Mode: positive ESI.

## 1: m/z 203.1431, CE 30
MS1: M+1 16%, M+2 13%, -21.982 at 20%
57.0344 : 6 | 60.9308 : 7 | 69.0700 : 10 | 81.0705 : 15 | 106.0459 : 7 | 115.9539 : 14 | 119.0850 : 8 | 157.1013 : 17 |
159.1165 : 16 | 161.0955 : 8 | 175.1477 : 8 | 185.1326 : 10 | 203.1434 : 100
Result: The ion is C14H19O+. Confidence 0.99. RT 1028 s.
Fragment ions: 203.1434 C14H19O+ (precursor) | 185.1326 C14H17+ loss of H2O | 175.1477 C13H19+ loss of CO | 161.0955 C11H13O+ loss of C3H6 | 159.1165 C12H15+ loss of C2H4O | 157.1013 C12H13+ loss of C2H6O | 119.0850 C9H11+ loss of C5H8O | 81.0705 C6H9+ | 69.0700 C5H9+ | 57.0344 C3H5O+

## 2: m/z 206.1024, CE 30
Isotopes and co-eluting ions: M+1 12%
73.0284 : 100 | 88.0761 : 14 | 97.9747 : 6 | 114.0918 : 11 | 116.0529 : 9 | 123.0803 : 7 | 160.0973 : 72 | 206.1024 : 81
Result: Likely formula C8H15NO5 ([M+H]+, ion C8H16NO5+). Likely class: Carboxylic acids and derivatives. Confidence 0.88. RT 1033 s.
Fragment ions: 206.1024 C8H16NO5+ (precursor) | 160.0973 C7H14NO3+ loss of CH2O2 | 114.0918 C6H12NO+ loss of C2H4O4 | 88.0761 C4H10NO+ | 73.0284 C3H5O2+
Candidates for C8H15NO5 [M+H]+, with the chance of each: O=COCCN(CCO)CCOC=O (in silico): 0.12 | something else: 0.88

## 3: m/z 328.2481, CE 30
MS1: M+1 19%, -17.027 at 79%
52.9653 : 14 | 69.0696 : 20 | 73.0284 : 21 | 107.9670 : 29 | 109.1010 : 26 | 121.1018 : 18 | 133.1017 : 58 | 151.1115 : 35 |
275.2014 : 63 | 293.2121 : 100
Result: The ion is C18H34NO4+. Confidence 1.00. RT 1032 s.
Fragment ions: 293.2121 C18H29O3+ loss of H2O + NH3 | 275.2014 C18H27O2+ loss of 2 H2O + NH3 | 151.1115 C10H15O+ | 133.1017 C10H13+ | 121.1018 C9H13+ | 109.1010 C8H13+ | 73.0284 C3H5O2+ | 69.0696 C5H9+

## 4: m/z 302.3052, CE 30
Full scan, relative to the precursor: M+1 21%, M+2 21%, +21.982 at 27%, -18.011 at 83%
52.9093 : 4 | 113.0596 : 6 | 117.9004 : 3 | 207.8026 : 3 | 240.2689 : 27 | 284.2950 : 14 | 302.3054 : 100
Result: The ion is C18H40NO2+. Confidence 1.00. RT 1027 s.
Fragment ions: 302.3054 C18H40NO2+ (precursor) | 284.2950 C18H38NO+ loss of H2O | 240.2689 C16H34N+ loss of C2H6O2

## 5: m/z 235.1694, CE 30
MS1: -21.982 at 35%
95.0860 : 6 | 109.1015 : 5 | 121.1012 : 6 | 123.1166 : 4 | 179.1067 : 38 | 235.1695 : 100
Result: The ion is C15H23O2+. Confidence 0.99. RT 1034 s.
Fragment ions: 235.1695 C15H23O2+ (precursor) | 179.1067 C11H15O2+ loss of C4H8 | 123.1166 C9H15+ | 121.1012 C9H13+ | 109.1015 C8H13+ | 95.0860 C7H11+

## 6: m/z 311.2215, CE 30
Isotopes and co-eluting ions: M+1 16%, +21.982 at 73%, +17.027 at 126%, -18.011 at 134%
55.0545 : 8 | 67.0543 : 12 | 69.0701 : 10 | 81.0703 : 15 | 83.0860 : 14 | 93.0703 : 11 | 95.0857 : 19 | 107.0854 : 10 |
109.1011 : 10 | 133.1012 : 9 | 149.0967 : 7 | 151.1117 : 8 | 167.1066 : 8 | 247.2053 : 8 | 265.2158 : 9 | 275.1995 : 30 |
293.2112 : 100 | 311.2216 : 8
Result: The ion is C18H31O4+. Confidence 1.00. RT 1032 s.
Fragment ions: 311.2216 C18H31O4+ (precursor) | 293.2112 C18H29O3+ loss of H2O | 265.2158 C17H29O2+ loss of CH2O2 | 247.2053 C17H27O+ loss of CH2O2 + H2O | 167.1066 C10H15O2+ | 151.1117 C10H15O+ | 149.0967 C10H13O+ | 133.1012 C10H13+ | 109.1011 C8H13+ | 107.0854 C8H11+ | 95.0857 C7H11+ | 93.0703 C7H9+ | 83.0860 C6H11+ | 81.0703 C6H9+ | 69.0701 C5H9+ | 67.0543 C5H7+ | 55.0545 C4H7+

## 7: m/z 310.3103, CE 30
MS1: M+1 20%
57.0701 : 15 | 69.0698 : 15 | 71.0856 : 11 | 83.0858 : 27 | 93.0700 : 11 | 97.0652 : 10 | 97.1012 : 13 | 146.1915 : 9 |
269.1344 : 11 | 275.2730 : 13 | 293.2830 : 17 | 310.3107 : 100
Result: The ion is C20H40NO+. Confidence 0.96. RT 1027 s.
Fragment ions: 310.3107 C20H40NO+ (precursor) | 275.2730 C20H35+ loss of H2O + NH3 | 97.1012 C7H13+ | 97.0652 C6H9O+ | 93.0700 C7H9+ | 83.0858 C6H11+ | 71.0856 C5H11+ | 69.0698 C5H9+ | 57.0701 C4H9+

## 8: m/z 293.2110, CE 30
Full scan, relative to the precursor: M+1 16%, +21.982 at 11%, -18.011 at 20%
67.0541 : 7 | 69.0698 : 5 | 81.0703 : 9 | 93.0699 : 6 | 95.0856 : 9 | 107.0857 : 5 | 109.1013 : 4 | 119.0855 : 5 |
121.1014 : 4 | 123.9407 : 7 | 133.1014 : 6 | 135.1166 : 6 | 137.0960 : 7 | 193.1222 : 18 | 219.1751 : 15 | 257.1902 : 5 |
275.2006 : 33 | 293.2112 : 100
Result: The ion is C18H29O3+. Confidence 1.00. May be an in-source fragment of scan 3. RT 1032 s.
Fragment ions: 293.2112 C18H29O3+ (precursor) | 275.2006 C18H27O2+ loss of H2O | 257.1902 C18H25O+ loss of 2 H2O | 219.1751 C15H23O+ loss of C3H6O2 | 193.1222 C12H17O2+ | 137.0960 C9H13O+ | 135.1166 C10H15+ | 133.1014 C10H13+ | 121.1014 C9H13+ | 119.0855 C9H11+ | 109.1013 C8H13+ | 107.0857 C8H11+ | 95.0856 C7H11+ | 93.0699 C7H9+ | 81.0703 C6H9+ | 69.0698 C5H9+ | 67.0541 C5H7+

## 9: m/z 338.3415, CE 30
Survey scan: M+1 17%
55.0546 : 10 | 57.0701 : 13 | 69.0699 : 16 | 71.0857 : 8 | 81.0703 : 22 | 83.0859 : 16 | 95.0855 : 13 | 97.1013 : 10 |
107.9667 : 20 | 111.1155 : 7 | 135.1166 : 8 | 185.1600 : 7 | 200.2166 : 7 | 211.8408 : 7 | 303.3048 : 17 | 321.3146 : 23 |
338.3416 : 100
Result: The ion is C22H44NO+. Likely class: Fatty Acyls. Confidence 1.00. RT 1031 s.
Fragment ions: 338.3416 C22H44NO+ (precursor) | 321.3146 C22H41O+ loss of NH3 | 303.3048 C22H39+ loss of H2O + NH3 | 135.1166 C10H15+ | 97.1013 C7H13+ | 95.0855 C7H11+ | 83.0859 C6H11+ | 81.0703 C6H9+ | 71.0857 C5H11+ | 69.0699 C5H9+ | 57.0701 C4H9+ | 55.0546 C4H7+

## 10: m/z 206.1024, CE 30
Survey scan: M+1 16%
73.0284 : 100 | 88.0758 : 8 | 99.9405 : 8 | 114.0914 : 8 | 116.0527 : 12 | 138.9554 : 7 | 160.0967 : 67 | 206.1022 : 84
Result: Likely formula C8H15NO5 ([M+H]+, ion C8H16NO5+). Likely class: Carboxylic acids and derivatives. Confidence 0.88. RT 1027 s.
Fragment ions: 206.1022 C8H16NO5+ (precursor) | 160.0967 C7H14NO3+ loss of CH2O2 | 114.0914 C6H12NO+ loss of C2H4O4 | 88.0758 C4H10NO+ | 73.0284 C3H5O2+
Candidates for C8H15NO5 [M+H]+, with the chance of each: O=COCCN(CCO)CCOC=O (in silico): 0.12 | something else: 0.88

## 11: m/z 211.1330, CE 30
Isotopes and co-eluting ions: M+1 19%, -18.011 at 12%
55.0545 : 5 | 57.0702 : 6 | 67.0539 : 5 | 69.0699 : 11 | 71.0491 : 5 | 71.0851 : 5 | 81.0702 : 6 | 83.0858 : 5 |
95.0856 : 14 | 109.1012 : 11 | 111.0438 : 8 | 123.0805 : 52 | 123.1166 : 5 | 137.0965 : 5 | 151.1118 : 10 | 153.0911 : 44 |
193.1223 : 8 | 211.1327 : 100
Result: The ion is C12H19O3+. Confidence 1.00. RT 1030 s.
Fragment ions: 211.1327 C12H19O3+ (precursor) | 193.1223 C12H17O2+ loss of H2O | 153.0911 C9H13O2+ loss of C3H6O | 151.1118 C10H15O+ loss of C2H4O2 | 137.0965 C9H13O+ loss of C3H6O2 | 123.1166 C9H15+ loss of C3H4O3 | 123.0805 C8H11O+ loss of C4H8O2 | 111.0438 C6H7O2+ | 109.1012 C8H13+ | 95.0856 C7H11+ | 83.0858 C6H11+ | 81.0702 C6H9+ | 71.0851 C5H11+ | 71.0491 C4H7O+ | 69.0699 C5H9+ | 67.0539 C5H7+ | 57.0702 C4H9+ | 55.0545 C4H7+

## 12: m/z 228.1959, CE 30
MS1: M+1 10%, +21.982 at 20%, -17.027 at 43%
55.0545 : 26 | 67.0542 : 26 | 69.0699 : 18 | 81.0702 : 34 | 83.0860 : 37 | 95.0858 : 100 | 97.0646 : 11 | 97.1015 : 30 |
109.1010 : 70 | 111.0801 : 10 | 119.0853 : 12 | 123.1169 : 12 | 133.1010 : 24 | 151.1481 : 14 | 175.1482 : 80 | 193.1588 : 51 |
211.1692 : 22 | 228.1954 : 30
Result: The ion is C13H26NO2+. Likely class: Fatty Acyls. Confidence 1.00. RT 1029 s.
Fragment ions: 228.1954 C13H26NO2+ (precursor) | 211.1692 C13H23O2+ loss of NH3 | 193.1588 C13H21O+ loss of H2O + NH3 | 175.1482 C13H19+ loss of 2 H2O + NH3 | 151.1481 C11H19+ loss of C2H7NO2 | 133.1010 C10H13+ loss of C3H13NO2 | 123.1169 C9H15+ | 119.0853 C9H11+ | 111.0801 C7H11O+ | 109.1010 C8H13+ | 97.1015 C7H13+ | 97.0646 C6H9O+ | 95.0858 C7H11+ | 83.0860 C6H11+ | 81.0702 C6H9+ | 69.0699 C5H9+ | 67.0542 C5H7+ | 55.0545 C4H7+

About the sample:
Instrument: Thermo Q Exactive Orbitrap
Sample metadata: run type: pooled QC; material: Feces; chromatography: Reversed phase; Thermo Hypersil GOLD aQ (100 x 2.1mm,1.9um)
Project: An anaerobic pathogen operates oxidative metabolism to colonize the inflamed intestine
